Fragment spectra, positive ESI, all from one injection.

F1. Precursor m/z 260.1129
122.060 3 C7H8NO+
136.076 3 C8H10NO+
152.071 12 C8H10NO2+
154.086 7 C8H12NO2+
160.097 6 C7H14NO3+
182.081 9 C9H12NO3+ (C2H6O3 lost)
186.076 4 C8H12NO4+ (C3H6O2 lost)
200.092 5 C9H14NO4+ (C2H4O2 lost)
210.076 3 C10H12NO4+ (CH6O2 lost)
212.092 4 C10H14NO4+ (CH4O2 lost)
214.107 25 C10H16NO4+ (CH2O2 lost)
224.092 8 C11H14NO4+ (2 H2O lost)
242.102 4 C11H16NO5+ (H2O lost)
260.113 100 C11H18NO6+ (precursor)
Assignment: Likely formula C11H17NO6 ([M+H]+, ion C11H18NO6+). Class: Carboxylic acids and derivatives. Confidence 0.97. RT = 101 s

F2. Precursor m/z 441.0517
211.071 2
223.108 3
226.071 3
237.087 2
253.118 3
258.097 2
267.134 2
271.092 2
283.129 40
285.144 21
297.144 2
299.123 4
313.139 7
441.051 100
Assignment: Unknown. RT = 107 s

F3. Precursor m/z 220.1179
60.045 18 C2H6NO+
83.050 26 C5H7O+
84.045 29 C4H6NO+
85.029 11 C4H5O2+
110.060 24 C6H8NO+
111.044 47 C6H7O2+
126.055 48 C6H8NO2+ (C3H10O3 lost)
128.071 68 C6H10NO2+ (C3H8O3 lost)
146.081 18 C6H12NO3+ (C3H6O2 lost)
152.071 16 C8H10NO2+ (CH8O3 lost)
170.081 100 C8H12NO3+ (CH6O2 lost)
188.092 70 C8H14NO4+ (CH4O lost)
217.818 10
220.118 15 C9H18NO5+ (precursor)
Assignment: Likely formula C9H17NO5 ([M+H]+, ion C9H18NO5+). Class: Organooxygen compounds. Confidence 0.99. RT = 102 s

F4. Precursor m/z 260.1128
116.071 4 C5H10NO2+
152.071 11 C8H10NO2+
154.086 6 C8H12NO2+
160.097 5 C7H14NO3+
182.081 8 C9H12NO3+ (C2H6O3 lost)
186.076 4 C8H12NO4+ (C3H6O2 lost)
198.969 7
200.092 5 C9H14NO4+ (C2H4O2 lost)
212.092 4 C10H14NO4+ (CH4O2 lost)
214.107 22 C10H16NO4+ (CH2O2 lost)
220.867 6
224.092 7 C11H14NO4+ (2 H2O lost)
242.102 5 C11H16NO5+ (H2O lost)
260.114 100 C11H18NO6+ (precursor)
Assignment: Likely formula C11H17NO6 ([M+H]+, ion C11H18NO6+). Confidence 0.94. RT = 107 s.
Ranked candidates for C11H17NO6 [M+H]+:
  O=C(O)CCCC(C(=O)O)N1CCCC1C(=O)O 11%
  something else 89%

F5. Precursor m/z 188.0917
57.071 28 C4H9+
60.045 48 C2H6NO+
83.050 34 C5H7O+
84.045 57 C4H6NO+
85.029 91 C4H5O2+
110.060 17 C6H8NO+ (C2H6O3 lost)
111.044 76 C6H7O2+ (C2H7NO2 lost)
126.055 39 C6H8NO2+ (C2H6O2 lost)
128.071 100 C6H10NO2+ (C2H4O2 lost)
129.055 36 C6H9O3+ (C2H5NO lost)
146.081 32 C6H12NO3+ (C2H2O lost)
165.046 20
170.081 50 C8H12NO3+ (H2O lost)
188.092 50 C8H14NO4+ (precursor)
Assignment: The ion is C8H14NO4+. Class: Organooxygen compounds. Possibly formed in the source. Confidence 1.00. RT = 92 s

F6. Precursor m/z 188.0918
57.071 17 C4H9+
60.045 21 C2H6NO+
72.045 16 C3H6NO+
83.050 23 C5H7O+
84.045 63 C4H6NO+
85.029 18 C4H5O2+
86.061 22 C4H8NO+
110.060 33 C6H8NO+ (C2H6O3 lost)
111.044 34 C6H7O2+ (C2H7NO2 lost)
126.055 36 C6H8NO2+ (C2H6O2 lost)
128.071 95 C6H10NO2+ (C2H4O2 lost)
146.081 77 C6H12NO3+ (C2H2O lost)
170.081 52 C8H12NO3+ (H2O lost)
188.092 100 C8H14NO4+ (precursor)
Assignment: The ion is C8H14NO4+. Class: Organooxygen compounds. Possibly formed in the source. Confidence 1.00. RT = 105 s

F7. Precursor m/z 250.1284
84.045 17 C4H6NO+
126.055 61 C6H8NO2+
138.055 100 C7H8NO2+
144.066 22 C6H10NO3+
155.034 13 C7H7O4+ (C3H13NO2 lost)
168.066 29 C8H10NO3+ (C2H10O3 lost)
186.076 34 C8H12NO4+ (C2H8O2 lost)
218.065 7
218.102 28 C9H16NO5+ (CH4O lost)
220.906 9
220.935 7
222.019 23
226.954 8
250.127 30 C10H20NO6+ (precursor)
Assignment: Likely formula C10H19NO6 ([M+H]+, ion C10H20NO6+). Class: Organooxygen compounds. Confidence 0.97. RT = 98 s

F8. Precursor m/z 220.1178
60.045 86 C2H6NO+
72.045 10 C3H6NO+
83.050 20 C5H7O+
85.029 100 C4H5O2+
86.061 9 C4H8NO+
110.060 10 C6H8NO+
111.044 69 C6H7O2+
113.060 33 C6H9O2+
128.071 48 C6H10NO2+ (C3H8O3 lost)
129.055 53 C6H9O3+ (C3H9NO2 lost)
146.081 29 C6H12NO3+ (C3H6O2 lost)
170.081 30 C8H12NO3+ (CH6O2 lost)
188.092 92 C8H14NO4+ (CH4O lost)
218.269 24
Assignment: Likely formula C9H17NO5 ([M+H]+, ion C9H18NO5+). Class: Organooxygen compounds. Confidence 0.97. RT = 97 s

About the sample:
Source given for the study: environmental samples
Run details: method: laboratory 8; material: algae extract 5% in marine DOM; extract: PPL solid-phase extraction
Title: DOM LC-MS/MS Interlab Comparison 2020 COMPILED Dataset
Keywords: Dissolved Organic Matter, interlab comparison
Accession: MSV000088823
